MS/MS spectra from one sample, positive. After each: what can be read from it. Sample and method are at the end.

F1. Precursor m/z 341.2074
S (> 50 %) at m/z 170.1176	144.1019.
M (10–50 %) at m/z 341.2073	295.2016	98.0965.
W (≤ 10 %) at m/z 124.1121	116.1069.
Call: Perindoprilat, CCCC(NC(C)C(=O)N1C(C(=O)O)CC2CCCCC21)C(=O)O or a close isomer (C17H28N2O5, [M+H]+). (p = 0.98). RT 3.9 min.
Assigned peaks: 98.0965 C6H12N+; 116.1069 C6H14NO+; 124.1121 C8H14N+; 144.1019 C7H14NO2+ (C10H15NO3 lost); 170.1176 C9H16NO2+ (C8H13NO3 lost); 295.2016 C16H27N2O3+ (CH2O2 lost); 341.2073 C17H29N2O5+ precursor
Possible structures for C17H28N2O5 [M+H]+ (probability): Perindoprilat, CCCC(NC(C)C(=O)N1C(C(=O)O)CC2CCCCC21)C(=O)O 0.98; other 0.02

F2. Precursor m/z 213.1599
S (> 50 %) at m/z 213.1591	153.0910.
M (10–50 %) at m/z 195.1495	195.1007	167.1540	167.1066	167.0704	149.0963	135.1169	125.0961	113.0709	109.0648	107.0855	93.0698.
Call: Ion formula C11H21N2O2+; adduct and structure open. (p = 0.99). RT 3.9 min.
Assigned peaks: 93.0698 C7H9+ (C4H12N2O2 lost); 107.0855 C8H11+ (C3H10N2O2 lost); 109.0648 C7H9O+ (C4H12N2O lost); 113.0709 C5H9N2O+ (C6H12O lost); 125.0961 C8H13O+ (C3H8N2O lost); 135.1169 C10H15+ (CH6N2O2 lost); 149.0963 C10H13O+ (CH8N2O lost); 153.0910 C9H13O2+ (C2H8N2 lost); 167.1066 C10H15O2+ (CH6N2 lost); 167.1540 C10H19N2+ (CH2O2 lost); 195.1495 C11H19N2O+ (H2O lost); 213.1591 C11H21N2O2+ precursor

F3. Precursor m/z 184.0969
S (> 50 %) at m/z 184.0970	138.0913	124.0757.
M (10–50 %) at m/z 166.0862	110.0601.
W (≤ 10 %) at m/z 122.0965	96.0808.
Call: Likely formula C9H13NO3 ([M+H]+, ion C9H14NO3+). (p = 0.91). RT 4.0 min.
Assigned peaks: 96.0808 C6H10N+ (C3H4O3 lost); 110.0601 C6H8NO+ (C3H6O2 lost); 122.0965 C8H12N+ (CH2O3 lost); 124.0757 C7H10NO+ (C2H4O2 lost); 138.0913 C8H12NO+ (CH2O2 lost); 166.0862 C9H12NO2+ (H2O lost); 184.0970 C9H14NO3+ precursor
Possible structures for C9H13NO3 [M+H]+ (probability): CC1(C)OC(=O)C2C(=O)NCCC21 0.07; O=C(O)CC12CCCN1C(=O)CC2 (in silico) 0.04; other 0.89

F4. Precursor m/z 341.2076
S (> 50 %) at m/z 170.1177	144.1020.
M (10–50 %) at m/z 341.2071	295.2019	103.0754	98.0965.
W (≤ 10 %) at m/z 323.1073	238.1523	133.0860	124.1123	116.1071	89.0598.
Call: Perindoprilat, CCCC(NC(C)C(=O)N1C(C(=O)O)CC2CCCCC21)C(=O)O or a close isomer (C17H28N2O5, [M+H]+). Likely class: Carboxylic acids and derivatives. (p = 0.95). RT 4.0 min.
Assigned peaks: 98.0965 C6H12N+; 103.0754 C5H11O2+; 116.1071 C6H14NO+; 124.1123 C8H14N+; 144.1020 C7H14NO2+ (C10H15NO3 lost); 170.1177 C9H16NO2+ (C8H13NO3 lost); 295.2019 C16H27N2O3+ (CH2O2 lost); 341.2071 C17H29N2O5+ precursor
Possible structures for C17H28N2O5 [M+H]+ (probability): Perindoprilat, CCCC(NC(C)C(=O)N1C(C(=O)O)CC2CCCCC21)C(=O)O 0.95; other 0.05

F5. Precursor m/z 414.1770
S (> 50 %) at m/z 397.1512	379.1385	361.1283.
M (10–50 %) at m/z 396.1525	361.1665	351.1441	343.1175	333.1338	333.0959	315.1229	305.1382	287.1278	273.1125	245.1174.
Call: Likely formula C19H24O9 ([M+NH4]+, ion C19H28NO9+). (p = 0.95). RT 4.0 min.
Assigned peaks: 245.1174 C15H17O3+ (C4H11NO6 lost); 273.1125 C16H17O4+ (C3H11NO5 lost); 287.1278 C17H19O4+ (C2H9NO5 lost); 305.1382 C17H21O5+ (C2H7NO4 lost); 315.1229 C18H19O5+ (CH9NO4 lost); 333.0959 C17H17O7+ (C2H11NO2 lost); 333.1338 C18H21O6+ (CH7NO3 lost); 343.1175 C19H19O6+ (H9NO3 lost); 351.1441 C18H23O7+ (CH5NO2 lost); 361.1283 C19H21O7+ (2 H2O + NH3 lost); 379.1385 C19H23O8+ (H2O + NH3 lost)

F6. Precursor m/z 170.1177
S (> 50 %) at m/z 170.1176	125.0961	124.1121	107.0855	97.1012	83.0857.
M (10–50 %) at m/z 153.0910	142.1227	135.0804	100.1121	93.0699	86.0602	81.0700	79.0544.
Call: Ion formula C9H16NO2+; adduct and structure open. (p = 1.00). RT 4.1 min.
Assigned peaks: 79.0544 C6H7+ (C3H9NO2 lost); 81.0700 C6H9+ (C3H7NO2 lost); 83.0857 C6H11+ (C3H5NO2 lost); 86.0602 C4H8NO+ (C5H8O lost); 93.0699 C7H9+ (C2H7NO2 lost); 97.1012 C7H13+ (C2H3NO2 lost); 100.1121 C6H14N+ (C3H2O2 lost); 107.0855 C8H11+ (CH5NO2 lost); 124.1121 C8H14N+ (CH2O2 lost); 125.0961 C8H13O+ (CH3NO lost); 142.1227 C8H16NO+ (CO lost); 153.0910 C9H13O2+ (NH3 lost); 170.1176 C9H16NO2+ precursor
Possible structures for C9H17NO3 [M+H-H2O]+ (probability): 9-amino-9-oxononanoic acid, NC(=O)CCCCCCCC(=O)O 0.10; other 0.90

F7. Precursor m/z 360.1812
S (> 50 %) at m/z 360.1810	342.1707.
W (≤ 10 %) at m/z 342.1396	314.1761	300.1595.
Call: Ion formula C20H26NO5+; adduct and structure open. (p = 1.00). RT 4.1 min.
Assigned peaks: 300.1595 C18H22NO3+ (C2H4O2 lost); 342.1707 C20H24NO4+ (H2O lost); 360.1810 C20H26NO5+ precursor

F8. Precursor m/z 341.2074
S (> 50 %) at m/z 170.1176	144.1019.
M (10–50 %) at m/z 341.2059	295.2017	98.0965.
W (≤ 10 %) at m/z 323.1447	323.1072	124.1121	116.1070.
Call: Perindoprilat, CCCC(NC(C)C(=O)N1C(C(=O)O)CC2CCCCC21)C(=O)O or a close isomer (C17H28N2O5, [M+H]+). Likely class: Carboxylic acids and derivatives. (p = 0.96). RT 4.2 min.
Assigned peaks: 98.0965 C6H12N+; 116.1070 C6H14NO+; 124.1121 C8H14N+; 144.1019 C7H14NO2+ (C10H15NO3 lost); 170.1176 C9H16NO2+ (C8H13NO3 lost); 295.2017 C16H27N2O3+ (CH2O2 lost); 341.2059 C17H29N2O5+ precursor
Possible structures for C17H28N2O5 [M+H]+ (probability): Perindoprilat, CCCC(NC(C)C(=O)N1C(C(=O)O)CC2CCCCC21)C(=O)O 0.96; other 0.04

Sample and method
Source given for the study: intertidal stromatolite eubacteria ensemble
Acquired on: Q Exactive
Sample: material: pool water (dissolved organic matter); site: S5; setting: stromatolite barrage pool; extract: methanol (100%); method: C18 reverse phase, positive ESI, Q Exactive
Title: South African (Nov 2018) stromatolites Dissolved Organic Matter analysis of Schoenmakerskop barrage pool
